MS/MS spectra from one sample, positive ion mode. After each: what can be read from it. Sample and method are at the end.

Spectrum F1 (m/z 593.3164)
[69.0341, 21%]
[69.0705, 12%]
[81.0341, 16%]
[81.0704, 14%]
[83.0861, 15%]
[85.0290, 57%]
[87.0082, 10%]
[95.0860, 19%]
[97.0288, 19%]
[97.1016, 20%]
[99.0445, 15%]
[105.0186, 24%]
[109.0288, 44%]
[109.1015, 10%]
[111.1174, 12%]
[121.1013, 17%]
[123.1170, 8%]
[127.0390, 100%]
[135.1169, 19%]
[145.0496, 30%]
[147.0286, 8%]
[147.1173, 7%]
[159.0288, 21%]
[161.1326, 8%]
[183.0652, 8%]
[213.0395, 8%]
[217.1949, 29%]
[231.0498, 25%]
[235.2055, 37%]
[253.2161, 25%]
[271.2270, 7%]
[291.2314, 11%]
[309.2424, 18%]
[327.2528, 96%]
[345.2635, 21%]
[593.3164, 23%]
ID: Composition C28H49O13+; not identified further. (p = 0.99). tR 5.5 min.
Peak assignments: 593.3164 C28H49O13+ (precursor); 345.2635 C19H37O5+; 327.2528 C19H35O4+; 309.2424 C19H33O3+; 291.2314 C19H31O2+; 271.2270 C16H31O3+; 253.2161 C16H29O2+; 235.2055 C16H27O+; 231.0498 C9H11O7+; 217.1949 C16H25+; 213.0395 C9H9O6+; 183.0652 C9H11O4+; 161.1326 C12H17+; 159.0288 C6H7O5+; 147.1173 C11H15+; 147.0286 C5H7O5+; 145.0496 C6H9O4+; 135.1169 C10H15+; 127.0390 C6H7O3+; 123.1170 C9H15+; 121.1013 C9H13+; 111.1174 C8H15+; 109.1015 C8H13+; 109.0288 C6H5O2+; 105.0186 C3H5O4+; 99.0445 C5H7O2+; 97.1016 C7H13+; 97.0288 C5H5O2+; 95.0860 C7H11+; 87.0082 C3H3O3+; 85.0290 C4H5O2+; 83.0861 C6H11+; 81.0704 C6H9+; 81.0341 C5H5O+; 69.0705 C5H9+; 69.0341 C4H5O+

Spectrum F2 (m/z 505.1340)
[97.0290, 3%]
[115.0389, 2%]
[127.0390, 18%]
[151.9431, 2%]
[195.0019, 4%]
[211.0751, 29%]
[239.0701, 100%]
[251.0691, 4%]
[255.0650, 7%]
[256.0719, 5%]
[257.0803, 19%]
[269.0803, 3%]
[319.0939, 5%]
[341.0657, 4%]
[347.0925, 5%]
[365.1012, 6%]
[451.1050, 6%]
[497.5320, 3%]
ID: C24H25O12+; most likely C24H24O12 as [M+H]+. No structure assigned. (p = 0.99). tR 5.4 min.
Peak assignments: 451.1050 C24H19O9+ (loss of 3 H2O); 365.1012 C21H17O6+; 347.0925 C21H15O5+; 257.0803 C15H13O4+; 255.0650 C15H11O4+; 239.0701 C15H11O3+; 211.0751 C14H11O2+; 127.0390 C6H7O3+

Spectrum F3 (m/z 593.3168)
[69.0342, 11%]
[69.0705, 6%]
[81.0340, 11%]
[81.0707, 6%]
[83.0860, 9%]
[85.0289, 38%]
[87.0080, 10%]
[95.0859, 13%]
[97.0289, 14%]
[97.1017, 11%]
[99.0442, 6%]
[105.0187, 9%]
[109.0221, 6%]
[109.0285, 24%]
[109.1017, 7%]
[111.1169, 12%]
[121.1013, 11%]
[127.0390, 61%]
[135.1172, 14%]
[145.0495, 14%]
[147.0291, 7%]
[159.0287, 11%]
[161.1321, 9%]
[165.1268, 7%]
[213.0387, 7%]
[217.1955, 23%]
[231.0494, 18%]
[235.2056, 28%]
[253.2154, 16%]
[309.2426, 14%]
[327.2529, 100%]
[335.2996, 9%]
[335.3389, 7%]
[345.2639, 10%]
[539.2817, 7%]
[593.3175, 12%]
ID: Composition C28H49O13+; not identified further. (p = 0.99). tR 5.5 min.
Peak assignments: 593.3175 C28H49O13+ (precursor); 345.2639 C19H37O5+; 327.2529 C19H35O4+; 309.2426 C19H33O3+; 253.2154 C16H29O2+; 235.2056 C16H27O+; 231.0494 C9H11O7+; 217.1955 C16H25+; 213.0387 C9H9O6+; 165.1268 C11H17O+; 161.1321 C12H17+; 159.0287 C6H7O5+; 147.0291 C5H7O5+; 145.0495 C6H9O4+; 135.1172 C10H15+; 127.0390 C6H7O3+; 121.1013 C9H13+; 111.1169 C8H15+; 109.1017 C8H13+; 109.0285 C6H5O2+; 105.0187 C3H5O4+; 99.0442 C5H7O2+; 97.1017 C7H13+; 97.0289 C5H5O2+; 95.0859 C7H11+; 87.0080 C3H3O3+; 85.0289 C4H5O2+; 83.0860 C6H11+; 81.0707 C6H9+; 81.0340 C5H5O+; 69.0705 C5H9+; 69.0342 C4H5O+

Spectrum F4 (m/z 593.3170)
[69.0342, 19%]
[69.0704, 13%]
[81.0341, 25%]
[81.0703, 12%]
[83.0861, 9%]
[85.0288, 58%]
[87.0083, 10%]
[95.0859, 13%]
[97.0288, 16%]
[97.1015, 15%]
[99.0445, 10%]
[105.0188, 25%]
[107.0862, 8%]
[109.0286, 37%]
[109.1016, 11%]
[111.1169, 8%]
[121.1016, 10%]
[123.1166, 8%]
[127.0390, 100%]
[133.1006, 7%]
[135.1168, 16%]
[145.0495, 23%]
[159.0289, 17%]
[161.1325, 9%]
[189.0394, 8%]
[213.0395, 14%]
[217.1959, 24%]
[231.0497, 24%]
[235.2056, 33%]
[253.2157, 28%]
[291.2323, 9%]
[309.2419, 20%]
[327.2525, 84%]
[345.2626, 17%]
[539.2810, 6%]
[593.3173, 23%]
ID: Composition C28H49O13+; not identified further. (p = 0.99). tR 5.4 min.
Peak assignments: 593.3173 C28H49O13+ (precursor); 345.2626 C19H37O5+; 327.2525 C19H35O4+; 309.2419 C19H33O3+; 291.2323 C19H31O2+; 253.2157 C16H29O2+; 235.2056 C16H27O+; 231.0497 C9H11O7+; 217.1959 C16H25+; 213.0395 C9H9O6+; 189.0394 C7H9O6+; 161.1325 C12H17+; 159.0289 C6H7O5+; 145.0495 C6H9O4+; 135.1168 C10H15+; 133.1006 C10H13+; 127.0390 C6H7O3+; 123.1166 C9H15+; 121.1016 C9H13+; 111.1169 C8H15+; 109.1016 C8H13+; 109.0286 C6H5O2+; 107.0862 C8H11+; 105.0188 C3H5O4+; 99.0445 C5H7O2+; 97.1015 C7H13+; 97.0288 C5H5O2+; 95.0859 C7H11+; 87.0083 C3H3O3+; 85.0288 C4H5O2+; 83.0861 C6H11+; 81.0703 C6H9+; 81.0341 C5H5O+; 69.0704 C5H9+; 69.0342 C4H5O+

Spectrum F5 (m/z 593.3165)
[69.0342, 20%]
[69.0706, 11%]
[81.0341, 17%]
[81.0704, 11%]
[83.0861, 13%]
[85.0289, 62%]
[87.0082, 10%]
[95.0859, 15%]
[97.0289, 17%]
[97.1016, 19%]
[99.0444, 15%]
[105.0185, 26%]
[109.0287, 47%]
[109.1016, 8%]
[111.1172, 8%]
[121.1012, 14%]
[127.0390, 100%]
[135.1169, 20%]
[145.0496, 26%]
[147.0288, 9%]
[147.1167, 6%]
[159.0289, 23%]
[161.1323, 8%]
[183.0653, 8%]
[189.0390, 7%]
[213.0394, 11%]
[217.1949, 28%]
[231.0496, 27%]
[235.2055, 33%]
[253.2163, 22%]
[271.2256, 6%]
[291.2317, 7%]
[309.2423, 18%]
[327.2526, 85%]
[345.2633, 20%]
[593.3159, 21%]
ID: Composition C28H49O13+; not identified further. (p = 0.99). tR 5.4 min.
Peak assignments: 593.3159 C28H49O13+ (precursor); 345.2633 C19H37O5+; 327.2526 C19H35O4+; 309.2423 C19H33O3+; 291.2317 C19H31O2+; 271.2256 C16H31O3+; 253.2163 C16H29O2+; 235.2055 C16H27O+; 231.0496 C9H11O7+; 217.1949 C16H25+; 213.0394 C9H9O6+; 189.0390 C7H9O6+; 183.0653 C9H11O4+; 161.1323 C12H17+; 159.0289 C6H7O5+; 147.1167 C11H15+; 147.0288 C5H7O5+; 145.0496 C6H9O4+; 135.1169 C10H15+; 127.0390 C6H7O3+; 121.1012 C9H13+; 111.1172 C8H15+; 109.1016 C8H13+; 109.0287 C6H5O2+; 105.0185 C3H5O4+; 99.0444 C5H7O2+; 97.1016 C7H13+; 97.0289 C5H5O2+; 95.0859 C7H11+; 87.0082 C3H3O3+; 85.0289 C4H5O2+; 83.0861 C6H11+; 81.0704 C6H9+; 81.0341 C5H5O+; 69.0706 C5H9+; 69.0342 C4H5O+

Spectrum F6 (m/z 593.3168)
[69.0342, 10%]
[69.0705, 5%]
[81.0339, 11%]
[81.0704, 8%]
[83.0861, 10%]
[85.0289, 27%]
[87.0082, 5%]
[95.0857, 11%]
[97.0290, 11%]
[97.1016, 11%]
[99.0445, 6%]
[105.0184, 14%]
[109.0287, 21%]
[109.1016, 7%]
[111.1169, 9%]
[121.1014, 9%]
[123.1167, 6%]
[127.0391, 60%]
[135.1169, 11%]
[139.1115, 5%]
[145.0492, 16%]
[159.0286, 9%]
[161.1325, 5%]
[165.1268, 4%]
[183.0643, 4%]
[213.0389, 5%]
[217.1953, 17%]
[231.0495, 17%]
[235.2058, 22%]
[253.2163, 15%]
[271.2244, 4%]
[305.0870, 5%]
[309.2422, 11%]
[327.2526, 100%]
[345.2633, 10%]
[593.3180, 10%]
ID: Composition C28H49O13+; not identified further. (p = 0.99). tR 5.5 min.
Peak assignments: 593.3180 C28H49O13+ (precursor); 345.2633 C19H37O5+; 327.2526 C19H35O4+; 309.2422 C19H33O3+; 305.0870 C12H17O9+; 253.2163 C16H29O2+; 235.2058 C16H27O+; 231.0495 C9H11O7+; 217.1953 C16H25+; 213.0389 C9H9O6+; 161.1325 C12H17+; 159.0286 C6H7O5+; 145.0492 C6H9O4+; 139.1115 C9H15O+; 135.1169 C10H15+; 127.0391 C6H7O3+; 123.1167 C9H15+; 121.1014 C9H13+; 111.1169 C8H15+; 109.1016 C8H13+; 109.0287 C6H5O2+; 105.0184 C3H5O4+; 99.0445 C5H7O2+; 97.1016 C7H13+; 97.0290 C5H5O2+; 95.0857 C7H11+; 87.0082 C3H3O3+; 85.0289 C4H5O2+; 83.0861 C6H11+; 81.0704 C6H9+; 81.0339 C5H5O+; 69.0705 C5H9+; 69.0342 C4H5O+

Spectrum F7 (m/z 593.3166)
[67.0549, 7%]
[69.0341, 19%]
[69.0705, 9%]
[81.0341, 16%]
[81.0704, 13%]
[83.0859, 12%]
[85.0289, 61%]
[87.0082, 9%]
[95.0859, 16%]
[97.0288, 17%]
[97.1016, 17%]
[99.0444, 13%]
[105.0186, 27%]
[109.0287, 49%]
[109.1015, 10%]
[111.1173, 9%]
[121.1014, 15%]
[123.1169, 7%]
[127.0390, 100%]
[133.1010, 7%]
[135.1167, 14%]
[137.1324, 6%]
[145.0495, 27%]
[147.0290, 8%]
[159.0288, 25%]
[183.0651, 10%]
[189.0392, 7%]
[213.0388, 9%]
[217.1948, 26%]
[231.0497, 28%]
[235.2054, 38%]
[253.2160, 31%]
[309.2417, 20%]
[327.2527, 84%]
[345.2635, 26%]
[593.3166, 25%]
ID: Composition C28H49O13+; not identified further. (p = 0.99). tR 5.4 min.
Peak assignments: 593.3166 C28H49O13+ (precursor); 345.2635 C19H37O5+; 327.2527 C19H35O4+; 309.2417 C19H33O3+; 253.2160 C16H29O2+; 235.2054 C16H27O+; 231.0497 C9H11O7+; 217.1948 C16H25+; 213.0388 C9H9O6+; 189.0392 C7H9O6+; 183.0651 C9H11O4+; 159.0288 C6H7O5+; 147.0290 C5H7O5+; 145.0495 C6H9O4+; 137.1324 C10H17+; 135.1167 C10H15+; 133.1010 C10H13+; 127.0390 C6H7O3+; 123.1169 C9H15+; 121.1014 C9H13+; 111.1173 C8H15+; 109.1015 C8H13+; 109.0287 C6H5O2+; 105.0186 C3H5O4+; 99.0444 C5H7O2+; 97.1016 C7H13+; 97.0288 C5H5O2+; 95.0859 C7H11+; 87.0082 C3H3O3+; 85.0289 C4H5O2+; 83.0859 C6H11+; 81.0704 C6H9+; 81.0341 C5H5O+; 69.0705 C5H9+; 69.0341 C4H5O+; 67.0549 C5H7+

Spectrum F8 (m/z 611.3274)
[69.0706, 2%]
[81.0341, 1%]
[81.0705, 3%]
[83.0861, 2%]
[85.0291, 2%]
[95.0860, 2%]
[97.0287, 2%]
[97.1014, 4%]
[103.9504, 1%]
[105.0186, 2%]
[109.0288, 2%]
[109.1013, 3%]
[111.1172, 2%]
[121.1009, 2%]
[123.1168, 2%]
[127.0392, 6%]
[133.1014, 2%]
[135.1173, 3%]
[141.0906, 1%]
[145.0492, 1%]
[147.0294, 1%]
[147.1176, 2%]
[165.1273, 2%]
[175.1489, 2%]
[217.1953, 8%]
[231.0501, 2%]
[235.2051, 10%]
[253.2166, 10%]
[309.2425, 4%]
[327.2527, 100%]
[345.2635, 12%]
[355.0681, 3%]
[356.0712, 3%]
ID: Composition C28H51O14+; not identified further. This ion alone may not settle the call. (p = 0.94). tR 5.5 min.
Peak assignments: 345.2635 C19H37O5+; 327.2527 C19H35O4+; 253.2166 C16H29O2+; 235.2051 C16H27O+; 217.1953 C16H25+; 127.0392 C6H7O3+; 97.1014 C7H13+

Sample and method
Organism: Aloe vera
Mass spectrometer: Orbitrap Fusion
Material: flower
Setting: botanical garden, adult live plants
Data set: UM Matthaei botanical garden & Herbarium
